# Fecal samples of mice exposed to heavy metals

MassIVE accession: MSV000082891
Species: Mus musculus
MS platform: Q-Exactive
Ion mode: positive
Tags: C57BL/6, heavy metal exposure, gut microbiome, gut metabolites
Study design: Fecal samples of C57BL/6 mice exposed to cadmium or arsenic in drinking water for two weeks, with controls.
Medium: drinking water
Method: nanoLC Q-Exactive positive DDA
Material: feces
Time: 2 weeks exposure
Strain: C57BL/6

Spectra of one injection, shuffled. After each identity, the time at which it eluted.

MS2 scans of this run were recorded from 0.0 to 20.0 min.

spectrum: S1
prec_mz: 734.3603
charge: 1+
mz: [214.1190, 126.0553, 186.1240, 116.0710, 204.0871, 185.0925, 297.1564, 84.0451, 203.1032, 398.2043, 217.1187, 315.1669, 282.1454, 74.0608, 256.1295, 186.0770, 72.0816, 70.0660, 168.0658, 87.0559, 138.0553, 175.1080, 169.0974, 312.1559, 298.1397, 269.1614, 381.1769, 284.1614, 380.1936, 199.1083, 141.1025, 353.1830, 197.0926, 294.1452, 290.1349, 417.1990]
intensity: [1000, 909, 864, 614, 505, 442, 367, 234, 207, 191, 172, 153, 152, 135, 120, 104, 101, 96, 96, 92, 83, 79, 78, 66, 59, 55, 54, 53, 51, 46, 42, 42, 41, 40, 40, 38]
Likely formula C30H51N7O14 ([M+H]+, ion C30H52N7O14+). (p = 0.93). Eluted at 454 s.
Peaks: m/z 70.0660 C4H8N+ | m/z 72.0816 C4H10N+ | m/z 74.0608 C3H8NO+ | m/z 84.0451 C4H6NO+ | m/z 87.0559 C3H7N2O+ | m/z 116.0710 C5H10NO2+ | m/z 126.0553 C6H8NO2+ | m/z 138.0553 C7H8NO2+ | m/z 141.1025 C7H13N2O+ | m/z 168.0658 C8H10NO3+ | m/z 169.0974 C8H13N2O2+ | m/z 175.1080 C7H15N2O3+ | m/z 185.0925 C8H13N2O3+ | m/z 186.0770 C8H12NO4+ | m/z 186.1240 C8H16N3O2+ | m/z 197.0926 C9H13N2O3+ | m/z 199.1083 C9H15N2O3+ | m/z 203.1032 C8H15N2O4+ | m/z 204.0871 C8H14NO5+ | m/z 214.1190 C9H16N3O3+ | m/z 217.1187 C9H17N2O4+ | m/z 256.1295 C11H18N3O4+ | m/z 282.1454 C13H20N3O4+ | m/z 284.1614 C13H22N3O4+ | m/z 294.1452 C14H20N3O4+ | m/z 312.1559 C14H22N3O5+

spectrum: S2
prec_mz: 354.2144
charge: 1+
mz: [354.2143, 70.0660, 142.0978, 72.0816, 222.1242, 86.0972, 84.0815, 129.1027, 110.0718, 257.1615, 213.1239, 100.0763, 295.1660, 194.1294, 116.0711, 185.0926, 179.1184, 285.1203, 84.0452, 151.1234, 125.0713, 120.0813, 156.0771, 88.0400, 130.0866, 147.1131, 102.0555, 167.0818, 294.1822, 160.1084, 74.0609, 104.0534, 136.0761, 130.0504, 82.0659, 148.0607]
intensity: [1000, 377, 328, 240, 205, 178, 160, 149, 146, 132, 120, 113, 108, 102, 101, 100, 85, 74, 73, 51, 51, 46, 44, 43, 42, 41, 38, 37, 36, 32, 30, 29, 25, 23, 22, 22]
Likely formula C16H27N5O4 ([M+H]+, ion C16H28N5O4+). (p = 0.98). Eluted at 467 s.
Peaks: m/z 70.0660 C4H8N+ | m/z 72.0816 C4H10N+ | m/z 74.0609 C3H8NO+ | m/z 82.0659 C5H8N+ | m/z 84.0452 C4H6NO+ | m/z 84.0815 C5H10N+ | m/z 86.0972 C5H12N+ | m/z 88.0400 C3H6NO2+ | m/z 100.0763 C5H10NO+ | m/z 102.0555 C4H8NO2+ | m/z 110.0718 C5H8N3+ | m/z 116.0711 C5H10NO2+ | m/z 120.0813 C8H10N+ | m/z 125.0713 C6H9N2O+ | m/z 129.1027 C6H13N2O+ | m/z 130.0504 C5H8NO3+ | m/z 130.0866 C6H12NO2+ | m/z 136.0761 C8H10NO+ | m/z 142.0978 C6H12N3O+ | m/z 147.1131 C6H15N2O2+ | m/z 148.0607 C5H10NO4+ | m/z 151.1234 C9H15N2+ | m/z 156.0771 C6H10N3O2+ | m/z 160.1084 C6H14N3O2+ | m/z 167.0818 C8H11N2O2+ | m/z 179.1184 C10H15N2O+ | m/z 185.0926 C8H13N2O3+ | m/z 194.1294 C10H16N3O+ | m/z 213.1239 C10H17N2O3+ | m/z 222.1242 C11H16N3O2+ | m/z 257.1615 C11H21N4O3+ loss of C5H7NO | m/z 294.1822 C15H24N3O3+ loss of CH4N2O | m/z 295.1660 C15H23N2O4+ loss of CH5N3 | m/z 354.2143 C16H28N5O4+ (precursor)

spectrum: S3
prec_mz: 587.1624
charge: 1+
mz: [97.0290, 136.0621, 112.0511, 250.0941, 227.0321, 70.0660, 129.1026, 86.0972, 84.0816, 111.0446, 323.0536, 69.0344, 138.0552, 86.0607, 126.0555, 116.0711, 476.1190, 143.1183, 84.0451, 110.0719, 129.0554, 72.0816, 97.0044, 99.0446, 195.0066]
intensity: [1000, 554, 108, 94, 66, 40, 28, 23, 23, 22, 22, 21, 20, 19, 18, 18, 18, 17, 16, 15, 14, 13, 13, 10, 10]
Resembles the [M+H]+ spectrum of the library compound (Nc1ccn(C2OC(CO)C(OP(=O)(O)OCC3OC(n4cnc5c(N)ncnc54)C(O)C3O)C2O)c(=O)n1, m/z 573.1453); the precursor differs by +CH2. 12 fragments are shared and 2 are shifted. That gives C20H27N8O11P ([M+H]+). Treat the relationship as a lead only. Eluted at 442 s.
Peaks: m/z 69.0344 C4H5O+ | m/z 70.0660 C4H8N+ | m/z 72.0816 C4H10N+ | m/z 84.0451 C4H6NO+ | m/z 84.0816 C5H10N+ | m/z 86.0972 C5H12N+ | m/z 97.0290 C5H5O2+ | m/z 99.0446 C5H7O2+ | m/z 110.0719 C5H8N3+ | m/z 111.0446 C6H7O2+ | m/z 112.0511 C4H6N3O+ | m/z 116.0711 C5H10NO2+ | m/z 129.0554 C6H9O3+ | m/z 129.1026 C6H13N2O+ | m/z 136.0621 C5H6N5+ | m/z 143.1183 C7H15N2O+

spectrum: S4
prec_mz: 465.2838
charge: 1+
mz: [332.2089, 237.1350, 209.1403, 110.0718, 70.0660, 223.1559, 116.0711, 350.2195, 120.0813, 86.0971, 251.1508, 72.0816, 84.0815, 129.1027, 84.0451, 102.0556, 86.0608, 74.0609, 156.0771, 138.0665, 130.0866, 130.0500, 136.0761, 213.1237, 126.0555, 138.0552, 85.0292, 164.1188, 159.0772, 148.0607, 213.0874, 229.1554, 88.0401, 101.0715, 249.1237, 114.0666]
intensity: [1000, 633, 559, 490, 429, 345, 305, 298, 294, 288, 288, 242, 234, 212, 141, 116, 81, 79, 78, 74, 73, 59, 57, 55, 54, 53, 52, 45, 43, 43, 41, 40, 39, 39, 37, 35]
Likely formula C22H36N6O5 ([M+H]+, ion C22H37N6O5+). (p = 0.97). Eluted at 454 s.
Peaks: m/z 70.0660 C4H8N+ | m/z 72.0816 C4H10N+ | m/z 74.0609 C3H8NO+ | m/z 84.0451 C4H6NO+ | m/z 84.0815 C5H10N+ | m/z 85.0292 C4H5O2+ | m/z 86.0608 C4H8NO+ | m/z 86.0971 C5H12N+ | m/z 102.0556 C4H8NO2+ | m/z 110.0718 C5H8N3+ | m/z 116.0711 C5H10NO2+ | m/z 120.0813 C8H10N+ | m/z 126.0555 C6H8NO2+ | m/z 129.1027 C6H13N2O+ | m/z 130.0500 C5H8NO3+ | m/z 130.0866 C6H12NO2+ | m/z 136.0761 C8H10NO+ | m/z 138.0552 C7H8NO2+ | m/z 138.0665 C6H8N3O+ | m/z 148.0607 C5H10NO4+ | m/z 156.0771 C6H10N3O2+ | m/z 159.0772 C6H11N2O3+ | m/z 164.1188 C9H14N3+ | m/z 213.0874 C9H13N2O4+ | m/z 213.1237 C10H17N2O3+ | m/z 229.1554 C11H21N2O3+ | m/z 237.1350 C11H17N4O2+ | m/z 251.1508 C12H19N4O2+ | m/z 332.2089 C17H26N5O2+ | m/z 350.2195 C17H28N5O3+

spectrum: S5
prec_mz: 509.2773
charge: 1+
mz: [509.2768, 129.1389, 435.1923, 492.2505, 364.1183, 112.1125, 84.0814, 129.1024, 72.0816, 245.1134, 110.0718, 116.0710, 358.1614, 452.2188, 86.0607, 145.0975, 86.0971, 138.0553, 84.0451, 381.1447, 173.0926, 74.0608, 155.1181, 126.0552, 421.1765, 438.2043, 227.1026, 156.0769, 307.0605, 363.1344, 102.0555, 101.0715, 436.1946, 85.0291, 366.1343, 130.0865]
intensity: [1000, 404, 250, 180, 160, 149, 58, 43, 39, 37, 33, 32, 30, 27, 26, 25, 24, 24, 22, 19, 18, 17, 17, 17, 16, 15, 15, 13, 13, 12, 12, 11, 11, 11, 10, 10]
Likely formula C28H36N4O5 ([M+H]+, ion C28H37N4O5+). (p = 0.94). Eluted at 429 s.
Peaks: m/z 72.0816 C4H10N+ | m/z 74.0608 C3H8NO+ | m/z 84.0451 C4H6NO+ | m/z 84.0814 C5H10N+ | m/z 86.0607 C4H8NO+ | m/z 86.0971 C5H12N+ | m/z 110.0718 C5H8N3+ | m/z 112.1125 C7H14N+ | m/z 116.0710 C5H10NO2+ | m/z 126.0552 C6H8NO2+ | m/z 129.1024 C6H13N2O+ | m/z 129.1389 C7H17N2+ | m/z 138.0553 C7H8NO2+ | m/z 145.0975 C6H13N2O2+ | m/z 155.1181 C8H15N2O+ | m/z 173.0926 C7H13N2O3+ | m/z 245.1134 C10H17N2O5+ | m/z 381.1447 C21H21N2O5+ | m/z 435.1923 C25H27N2O5+ loss of C3H10N2 | m/z 452.2188 C25H30N3O5+ loss of C3H7N | m/z 492.2505 C28H34N3O5+ loss of NH3 | m/z 509.2768 C28H37N4O5+ (precursor)

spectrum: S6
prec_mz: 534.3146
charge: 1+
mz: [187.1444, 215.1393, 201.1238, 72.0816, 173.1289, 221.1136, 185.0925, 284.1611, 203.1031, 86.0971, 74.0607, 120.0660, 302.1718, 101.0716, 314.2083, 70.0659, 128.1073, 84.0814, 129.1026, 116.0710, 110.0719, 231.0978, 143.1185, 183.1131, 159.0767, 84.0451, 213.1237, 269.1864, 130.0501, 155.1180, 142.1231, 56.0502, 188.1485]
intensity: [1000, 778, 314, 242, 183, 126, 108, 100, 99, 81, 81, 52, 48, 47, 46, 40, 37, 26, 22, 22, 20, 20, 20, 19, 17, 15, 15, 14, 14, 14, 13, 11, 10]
Likely formula C23H43N5O9 ([M+H]+, ion C23H44N5O9+). (p = 0.98). Eluted at 485 s.
Peaks: m/z 72.0816 C4H10N+ | m/z 74.0607 C3H8NO+ | m/z 86.0971 C5H12N+ | m/z 101.0716 C4H9N2O+ | m/z 120.0660 C4H10NO3+ | m/z 173.1289 C8H17N2O2+ | m/z 185.0925 C8H13N2O3+ | m/z 187.1444 C9H19N2O2+ | m/z 201.1238 C9H17N2O3+ | m/z 203.1031 C8H15N2O4+ | m/z 215.1393 C10H19N2O3+ | m/z 221.1136 C8H17N2O5+ | m/z 284.1611 C13H22N3O4+ | m/z 302.1718 C13H24N3O5+ | m/z 314.2083 C15H28N3O4+

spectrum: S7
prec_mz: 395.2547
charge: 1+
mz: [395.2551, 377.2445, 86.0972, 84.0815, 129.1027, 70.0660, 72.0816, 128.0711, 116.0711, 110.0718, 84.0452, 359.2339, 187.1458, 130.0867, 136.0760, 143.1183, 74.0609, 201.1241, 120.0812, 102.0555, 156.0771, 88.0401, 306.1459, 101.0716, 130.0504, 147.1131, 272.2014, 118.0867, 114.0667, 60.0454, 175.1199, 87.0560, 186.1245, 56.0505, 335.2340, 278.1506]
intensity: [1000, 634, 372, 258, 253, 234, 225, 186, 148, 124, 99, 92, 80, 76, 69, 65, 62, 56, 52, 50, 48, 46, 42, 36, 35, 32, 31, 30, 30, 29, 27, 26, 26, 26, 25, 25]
Best ion formula, uncertain: C21H35N2O5+. (p = 0.76). Eluted at 483 s.
Peaks: m/z 56.0505 C3H6N+ | m/z 60.0454 C2H6NO+ | m/z 70.0660 C4H8N+ | m/z 72.0816 C4H10N+ | m/z 74.0609 C3H8NO+ | m/z 84.0452 C4H6NO+ | m/z 84.0815 C5H10N+ | m/z 86.0972 C5H12N+ | m/z 87.0560 C3H7N2O+ | m/z 88.0401 C3H6NO2+ | m/z 101.0716 C4H9N2O+ | m/z 102.0555 C4H8NO2+ | m/z 116.0711 C5H10NO2+ | m/z 118.0867 C5H12NO2+ | m/z 120.0812 C8H10N+ | m/z 128.0711 C6H10NO2+ | m/z 129.1027 C6H13N2O+ | m/z 130.0504 C5H8NO3+ | m/z 130.0867 C6H12NO2+ | m/z 136.0760 C8H10NO+ | m/z 143.1183 C7H15N2O+ | m/z 147.1131 C6H15N2O2+ | m/z 187.1458 C9H19N2O2+ | m/z 201.1241 C9H17N2O3+ | m/z 272.2014 C18H26NO+ | m/z 359.2339 C21H31N2O3+ loss of 2 H2O | m/z 377.2445 C21H33N2O4+ loss of H2O | m/z 395.2551 C21H35N2O5+ (precursor)

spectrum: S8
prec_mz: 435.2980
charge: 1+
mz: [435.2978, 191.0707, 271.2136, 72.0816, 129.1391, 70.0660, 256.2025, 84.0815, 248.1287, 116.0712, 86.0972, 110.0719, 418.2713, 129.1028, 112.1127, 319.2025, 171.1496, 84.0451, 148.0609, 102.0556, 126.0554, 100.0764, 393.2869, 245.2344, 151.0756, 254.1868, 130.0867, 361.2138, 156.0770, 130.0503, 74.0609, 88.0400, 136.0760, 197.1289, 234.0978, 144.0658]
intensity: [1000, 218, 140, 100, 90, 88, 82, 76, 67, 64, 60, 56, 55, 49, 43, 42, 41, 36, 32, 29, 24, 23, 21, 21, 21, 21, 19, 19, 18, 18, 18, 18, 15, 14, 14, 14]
Level 4: C23H38N4O4 | [M+H]+. Eluted at 429 s.
Peaks: m/z 70.0660 C4H8N+ | m/z 72.0816 C4H10N+ | m/z 74.0609 C3H8NO+ | m/z 84.0451 C4H6NO+ | m/z 84.0815 C5H10N+ | m/z 86.0972 C5H12N+ | m/z 88.0400 C3H6NO2+ | m/z 100.0764 C5H10NO+ | m/z 102.0556 C4H8NO2+ | m/z 110.0719 C5H8N3+ | m/z 112.1127 C7H14N+ | m/z 116.0712 C5H10NO2+ | m/z 126.0554 C6H8NO2+ | m/z 129.1028 C6H13N2O+ | m/z 129.1391 C7H17N2+ | m/z 130.0503 C5H8NO3+ | m/z 130.0867 C6H12NO2+ | m/z 136.0760 C8H10NO+ | m/z 144.0658 C6H10NO3+ | m/z 148.0609 C5H10NO4+ | m/z 151.0756 C9H11O2+ | m/z 156.0770 C6H10N3O2+ | m/z 171.1496 C9H19N2O+ | m/z 191.0707 C11H11O3+ | m/z 197.1289 C10H17N2O2+ | m/z 245.2344 C12H29N4O+ | m/z 248.1287 C14H18NO3+ | m/z 254.1868 C13H24N3O2+ | m/z 256.2025 C13H26N3O2+ | m/z 271.2136 C13H27N4O2+ | m/z 319.2025 C18H27N2O3+ | m/z 361.2138 C20H29N2O4+ loss of C3H10N2 | m/z 393.2869 C21H37N4O3+ loss of C2H2O | m/z 418.2713 C23H36N3O4+ loss of NH3 | m/z 435.2978 C23H39N4O4+ (precursor)

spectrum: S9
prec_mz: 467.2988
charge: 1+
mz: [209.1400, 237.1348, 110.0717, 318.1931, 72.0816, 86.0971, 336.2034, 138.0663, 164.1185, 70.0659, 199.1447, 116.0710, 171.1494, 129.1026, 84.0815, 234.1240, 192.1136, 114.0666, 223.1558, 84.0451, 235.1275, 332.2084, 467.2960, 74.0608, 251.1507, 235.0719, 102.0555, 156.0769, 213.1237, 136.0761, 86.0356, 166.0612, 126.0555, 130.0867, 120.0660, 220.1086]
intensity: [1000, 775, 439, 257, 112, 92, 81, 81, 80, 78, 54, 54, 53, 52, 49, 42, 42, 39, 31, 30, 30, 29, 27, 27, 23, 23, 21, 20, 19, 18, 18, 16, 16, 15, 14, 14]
Likely formula C22H38N6O5 ([M+H]+, ion C22H39N6O5+). (p = 0.92). Eluted at 466 s.
Peaks: m/z 70.0659 C4H8N+ | m/z 72.0816 C4H10N+ | m/z 84.0815 C5H10N+ | m/z 86.0971 C5H12N+ | m/z 110.0717 C5H8N3+ | m/z 116.0710 C5H10NO2+ | m/z 129.1026 C6H13N2O+ | m/z 138.0663 C6H8N3O+ | m/z 164.1185 C9H14N3+ | m/z 171.1494 C9H19N2O+ | m/z 192.1136 C10H14N3O+ | m/z 199.1447 C10H19N2O2+ | m/z 234.1240 C12H16N3O2+ | m/z 237.1348 C11H17N4O2+ | m/z 318.1931 C16H24N5O2+ | m/z 336.2034 C16H26N5O3+ | m/z 467.2960 C22H39N6O5+ (precursor)

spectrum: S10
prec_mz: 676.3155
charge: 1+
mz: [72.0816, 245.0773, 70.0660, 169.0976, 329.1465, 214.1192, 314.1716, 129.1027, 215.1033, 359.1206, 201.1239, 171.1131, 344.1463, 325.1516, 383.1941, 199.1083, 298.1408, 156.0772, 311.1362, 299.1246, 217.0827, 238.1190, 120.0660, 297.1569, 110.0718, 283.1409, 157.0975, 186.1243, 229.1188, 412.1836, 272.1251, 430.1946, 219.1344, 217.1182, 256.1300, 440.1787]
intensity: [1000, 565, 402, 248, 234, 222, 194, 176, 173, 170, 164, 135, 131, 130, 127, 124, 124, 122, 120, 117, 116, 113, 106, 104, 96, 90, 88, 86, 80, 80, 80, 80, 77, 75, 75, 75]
Likely formula C27H45N7O13 ([M+H]+, ion C27H46N7O13+). (p = 0.95). Eluted at 482 s.
Peaks: m/z 70.0660 C4H8N+ | m/z 72.0816 C4H10N+ | m/z 110.0718 C5H8N3+ | m/z 120.0660 C4H10NO3+ | m/z 129.1027 C6H13N2O+ | m/z 156.0772 C6H10N3O2+ | m/z 157.0975 C7H13N2O2+ | m/z 169.0976 C8H13N2O2+ | m/z 171.1131 C8H15N2O2+ | m/z 186.1243 C8H16N3O2+ | m/z 199.1083 C9H15N2O3+ | m/z 201.1239 C9H17N2O3+ | m/z 214.1192 C9H16N3O3+ | m/z 215.1033 C9H15N2O4+ | m/z 217.0827 C8H13N2O5+ | m/z 219.1344 C9H19N2O4+ | m/z 229.1188 C10H17N2O4+ | m/z 238.1190 C11H16N3O3+ | m/z 245.0773 C9H13N2O6+ | m/z 256.1300 C11H18N3O4+ | m/z 272.1251 C11H18N3O5+ | m/z 298.1408 C13H20N3O5+ | m/z 299.1246 C13H19N2O6+ | m/z 314.1716 C14H24N3O5+

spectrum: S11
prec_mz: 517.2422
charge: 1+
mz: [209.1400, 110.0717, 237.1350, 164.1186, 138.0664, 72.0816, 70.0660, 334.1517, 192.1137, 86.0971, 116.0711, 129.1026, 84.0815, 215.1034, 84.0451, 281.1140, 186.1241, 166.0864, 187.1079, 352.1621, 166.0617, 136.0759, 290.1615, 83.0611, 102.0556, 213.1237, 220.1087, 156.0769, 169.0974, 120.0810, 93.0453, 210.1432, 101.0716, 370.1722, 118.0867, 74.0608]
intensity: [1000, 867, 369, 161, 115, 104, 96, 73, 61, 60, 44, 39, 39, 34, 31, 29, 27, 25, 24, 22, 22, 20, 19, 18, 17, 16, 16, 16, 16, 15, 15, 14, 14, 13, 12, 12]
Likely formula C24H32N6O7 ([M+H]+, ion C24H33N6O7+). (p = 1.00). Eluted at 475 s.
Peaks: m/z 70.0660 C4H8N+ | m/z 72.0816 C4H10N+ | m/z 86.0971 C5H12N+ | m/z 110.0717 C5H8N3+ | m/z 116.0711 C5H10NO2+ | m/z 138.0664 C6H8N3O+ | m/z 164.1186 C9H14N3+ | m/z 192.1137 C10H14N3O+ | m/z 334.1517 C15H20N5O4+
Chance of each structure for C24H32N6O7 [M+H]+: CC(C)C(NC(=O)C(N)Cc1cnc[nH]1)C(=O)NC(CC(=O)O)C(=O)NC(Cc1ccccc1)C(=O)O (in silico) 15% | something else 85%

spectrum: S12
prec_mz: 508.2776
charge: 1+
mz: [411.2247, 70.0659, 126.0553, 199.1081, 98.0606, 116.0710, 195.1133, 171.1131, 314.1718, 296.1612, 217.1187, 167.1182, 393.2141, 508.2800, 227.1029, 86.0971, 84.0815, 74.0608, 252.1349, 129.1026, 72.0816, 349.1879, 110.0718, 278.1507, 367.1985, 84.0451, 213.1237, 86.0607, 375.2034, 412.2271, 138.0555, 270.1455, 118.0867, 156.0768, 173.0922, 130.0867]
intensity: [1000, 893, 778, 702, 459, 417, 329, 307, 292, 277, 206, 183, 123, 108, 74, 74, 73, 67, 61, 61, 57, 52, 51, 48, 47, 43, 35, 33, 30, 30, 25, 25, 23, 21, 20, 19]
Likely formula C24H37N5O7 ([M+H]+, ion C24H38N5O7+). (p = 0.99). Eluted at 462 s.
Peaks: m/z 70.0659 C4H8N+ | m/z 72.0816 C4H10N+ | m/z 74.0608 C3H8NO+ | m/z 84.0451 C4H6NO+ | m/z 84.0815 C5H10N+ | m/z 86.0971 C5H12N+ | m/z 98.0606 C5H8NO+ | m/z 110.0718 C5H8N3+ | m/z 116.0710 C5H10NO2+ | m/z 126.0553 C6H8NO2+ | m/z 129.1026 C6H13N2O+ | m/z 167.1182 C9H15N2O+ | m/z 171.1131 C8H15N2O2+ | m/z 195.1133 C10H15N2O2+ | m/z 199.1081 C9H15N2O3+ | m/z 217.1187 C9H17N2O4+ | m/z 227.1029 C10H15N2O4+ | m/z 252.1349 C12H18N3O3+ | m/z 278.1507 C14H20N3O3+ | m/z 296.1612 C14H22N3O4+ | m/z 314.1718 C14H24N3O5+ | m/z 349.1879 C17H25N4O4+ | m/z 367.1985 C17H27N4O5+ | m/z 393.2141 C19H29N4O5+ | m/z 411.2247 C19H31N4O6+ loss of C5H7NO | m/z 508.2800 C24H38N5O7+ (precursor)
Chance of each structure for C24H37N5O7 [M+H]+: CC(O)C(NC(=O)C1CCCN1C(=O)C1CCCN1C(=O)C1CCCN1)C(=O)N1CCCC1C(=O)O (in silico) 13% | CC(O)C(NC(=O)C1CCCN1C(=O)C1CCCN1)C(=O)N1CCCC1C(=O)N1CCCC1C(=O)O 10% | something else 77%

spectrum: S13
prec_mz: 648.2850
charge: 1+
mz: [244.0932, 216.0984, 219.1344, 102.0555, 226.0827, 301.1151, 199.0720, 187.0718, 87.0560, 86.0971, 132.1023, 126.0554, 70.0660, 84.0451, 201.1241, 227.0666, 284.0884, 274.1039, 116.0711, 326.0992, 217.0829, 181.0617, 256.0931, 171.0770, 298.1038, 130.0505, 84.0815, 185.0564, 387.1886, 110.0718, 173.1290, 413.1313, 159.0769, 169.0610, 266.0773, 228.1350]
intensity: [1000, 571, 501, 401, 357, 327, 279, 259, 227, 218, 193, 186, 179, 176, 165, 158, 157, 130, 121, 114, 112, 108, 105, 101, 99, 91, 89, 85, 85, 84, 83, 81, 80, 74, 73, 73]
Likely formula C25H41N7O13 ([M+H]+, ion C25H42N7O13+). (p = 0.99). Eluted at 480 s.
Peaks: m/z 70.0660 C4H8N+ | m/z 84.0451 C4H6NO+ | m/z 84.0815 C5H10N+ | m/z 86.0971 C5H12N+ | m/z 87.0560 C3H7N2O+ | m/z 102.0555 C4H8NO2+ | m/z 110.0718 C5H8N3+ | m/z 116.0711 C5H10NO2+ | m/z 126.0554 C6H8NO2+ | m/z 130.0505 C5H8NO3+ | m/z 132.1023 C6H14NO2+ | m/z 159.0769 C6H11N2O3+ | m/z 169.0610 C7H9N2O3+ | m/z 171.0770 C7H11N2O3+ | m/z 173.1290 C8H17N2O2+ | m/z 181.0617 C8H9N2O3+ | m/z 185.0564 C7H9N2O4+ | m/z 187.0718 C7H11N2O4+ | m/z 199.0720 C8H11N2O4+ | m/z 201.1241 C9H17N2O3+ | m/z 216.0984 C8H14N3O4+ | m/z 217.0829 C8H13N2O5+ | m/z 219.1344 C9H19N2O4+ | m/z 226.0827 C9H12N3O4+ | m/z 227.0666 C9H11N2O5+ | m/z 228.1350 C10H18N3O3+ | m/z 244.0932 C9H14N3O5+ | m/z 256.0931 C10H14N3O5+ | m/z 274.1039 C10H16N3O6+ | m/z 284.0884 C11H14N3O6+ | m/z 298.1038 C12H16N3O6+

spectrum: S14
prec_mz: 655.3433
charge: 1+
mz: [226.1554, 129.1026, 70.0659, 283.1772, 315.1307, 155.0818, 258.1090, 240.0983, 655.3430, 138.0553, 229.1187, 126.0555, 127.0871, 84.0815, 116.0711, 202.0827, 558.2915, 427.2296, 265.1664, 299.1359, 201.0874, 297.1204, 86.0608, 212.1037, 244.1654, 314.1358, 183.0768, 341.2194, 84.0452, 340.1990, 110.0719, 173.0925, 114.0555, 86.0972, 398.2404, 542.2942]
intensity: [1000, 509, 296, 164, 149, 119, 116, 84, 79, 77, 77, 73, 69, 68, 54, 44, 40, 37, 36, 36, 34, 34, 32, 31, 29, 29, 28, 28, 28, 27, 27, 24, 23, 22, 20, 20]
Likely formula C28H46N8O10 ([M+H]+, ion C28H47N8O10+). (p = 0.93). Eluted at 453 s.
Peaks: m/z 70.0659 C4H8N+ | m/z 84.0815 C5H10N+ | m/z 116.0711 C5H10NO2+ | m/z 126.0555 C6H8NO2+ | m/z 127.0871 C6H11N2O+ | m/z 129.1026 C6H13N2O+ | m/z 138.0553 C7H8NO2+ | m/z 155.0818 C7H11N2O2+ | m/z 202.0827 C7H12N3O4+ | m/z 226.1554 C11H20N3O2+ | m/z 229.1187 C10H17N2O4+ | m/z 240.0983 C10H14N3O4+ | m/z 258.1090 C10H16N3O5+ | m/z 655.3430 C28H47N8O10+ (precursor)
Chance of each structure for C28H46N8O10 [M+H]+: CC(=O)NC(C)C(=O)NC(CO)C(=O)NCC(=O)NCC(=O)N1CCCC1C(=O)NC(CCCCN)C(=O)N1CCCC1C(=O)O (in silico) 20% | something else 80%

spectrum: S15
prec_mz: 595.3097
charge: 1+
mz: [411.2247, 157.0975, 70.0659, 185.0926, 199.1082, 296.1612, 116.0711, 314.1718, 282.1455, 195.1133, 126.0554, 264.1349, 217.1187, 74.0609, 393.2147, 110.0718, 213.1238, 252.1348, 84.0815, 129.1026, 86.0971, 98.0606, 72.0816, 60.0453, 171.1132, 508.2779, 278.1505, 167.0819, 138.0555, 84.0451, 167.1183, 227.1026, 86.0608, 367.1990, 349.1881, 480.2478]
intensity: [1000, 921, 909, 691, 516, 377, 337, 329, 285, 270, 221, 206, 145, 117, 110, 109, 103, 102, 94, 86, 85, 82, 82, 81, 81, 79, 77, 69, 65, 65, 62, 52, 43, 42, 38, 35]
Likely formula C27H42N6O9 ([M+H]+, ion C27H43N6O9+). (p = 0.99). Eluted at 463 s.
Peaks: m/z 60.0453 C2H6NO+ | m/z 70.0659 C4H8N+ | m/z 72.0816 C4H10N+ | m/z 74.0609 C3H8NO+ | m/z 84.0451 C4H6NO+ | m/z 84.0815 C5H10N+ | m/z 86.0608 C4H8NO+ | m/z 86.0971 C5H12N+ | m/z 98.0606 C5H8NO+ | m/z 110.0718 C5H8N3+ | m/z 116.0711 C5H10NO2+ | m/z 126.0554 C6H8NO2+ | m/z 129.1026 C6H13N2O+ | m/z 138.0555 C7H8NO2+ | m/z 157.0975 C7H13N2O2+ | m/z 167.0819 C8H11N2O2+ | m/z 167.1183 C9H15N2O+ | m/z 171.1132 C8H15N2O2+ | m/z 185.0926 C8H13N2O3+ | m/z 195.1133 C10H15N2O2+ | m/z 199.1082 C9H15N2O3+ | m/z 213.1238 C10H17N2O3+ | m/z 217.1187 C9H17N2O4+ | m/z 252.1348 C12H18N3O3+ | m/z 264.1349 C13H18N3O3+ | m/z 278.1505 C14H20N3O3+ | m/z 282.1455 C13H20N3O4+ | m/z 296.1612 C14H22N3O4+ | m/z 314.1718 C14H24N3O5+ | m/z 411.2247 C19H31N4O6+ | m/z 508.2779 C24H38N5O7+ loss of C3H5NO2
Chance of each structure for C27H42N6O9 [M+H]+: CC(O)C(NC(=O)C1CCCN1C(=O)C1CCCN1C(=O)C1CCCN1C(=O)C(N)CO)C(=O)N1CCCC1C(=O)O (in silico) 22% | something else 78%

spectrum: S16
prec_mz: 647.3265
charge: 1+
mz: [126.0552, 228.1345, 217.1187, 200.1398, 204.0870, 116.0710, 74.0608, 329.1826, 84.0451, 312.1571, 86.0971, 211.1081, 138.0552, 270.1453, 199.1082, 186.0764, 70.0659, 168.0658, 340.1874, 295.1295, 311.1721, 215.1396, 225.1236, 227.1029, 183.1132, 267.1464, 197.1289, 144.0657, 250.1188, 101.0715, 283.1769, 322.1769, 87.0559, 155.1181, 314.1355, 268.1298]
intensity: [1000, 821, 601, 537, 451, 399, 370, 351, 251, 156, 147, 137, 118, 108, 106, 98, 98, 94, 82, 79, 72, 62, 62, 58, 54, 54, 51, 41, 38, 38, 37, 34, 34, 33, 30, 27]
The ion is C27H47N6O12+. (p = 1.00). Eluted at 473 s.
Peaks: m/z 70.0659 C4H8N+ | m/z 74.0608 C3H8NO+ | m/z 84.0451 C4H6NO+ | m/z 86.0971 C5H12N+ | m/z 116.0710 C5H10NO2+ | m/z 126.0552 C6H8NO2+ | m/z 138.0552 C7H8NO2+ | m/z 144.0657 C6H10NO3+ | m/z 168.0658 C8H10NO3+ | m/z 183.1132 C9H15N2O2+ | m/z 186.0764 C8H12NO4+ | m/z 197.1289 C10H17N2O2+ | m/z 199.1082 C9H15N2O3+ | m/z 200.1398 C9H18N3O2+ | m/z 204.0870 C8H14NO5+ | m/z 211.1081 C10H15N2O3+ | m/z 215.1396 C10H19N2O3+ | m/z 217.1187 C9H17N2O4+ | m/z 225.1236 C11H17N2O3+ | m/z 227.1029 C10H15N2O4+ | m/z 228.1345 C10H18N3O3+ | m/z 270.1453 C12H20N3O4+ | m/z 295.1295 C14H19N2O5+ | m/z 312.1571 C14H22N3O5+ | m/z 340.1874 C16H26N3O5+

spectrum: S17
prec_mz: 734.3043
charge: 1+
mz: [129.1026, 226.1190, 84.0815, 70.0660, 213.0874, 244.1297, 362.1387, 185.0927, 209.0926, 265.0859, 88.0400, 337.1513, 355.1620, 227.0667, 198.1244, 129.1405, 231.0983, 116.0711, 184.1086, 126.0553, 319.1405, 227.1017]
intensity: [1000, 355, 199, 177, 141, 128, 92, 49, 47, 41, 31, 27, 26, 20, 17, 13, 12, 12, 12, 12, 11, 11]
The ion is C29H48N7O13S+. Class: Polypeptides. (p = 0.95). Eluted at 480 s.
Peaks: m/z 70.0660 C4H8N+ | m/z 84.0815 C5H10N+ | m/z 129.1026 C6H13N2O+ | m/z 185.0927 C8H13N2O3+ | m/z 209.0926 C10H13N2O3+ | m/z 213.0874 C9H13N2O4+ | m/z 226.1190 C10H16N3O3+ | m/z 244.1297 C10H18N3O4+
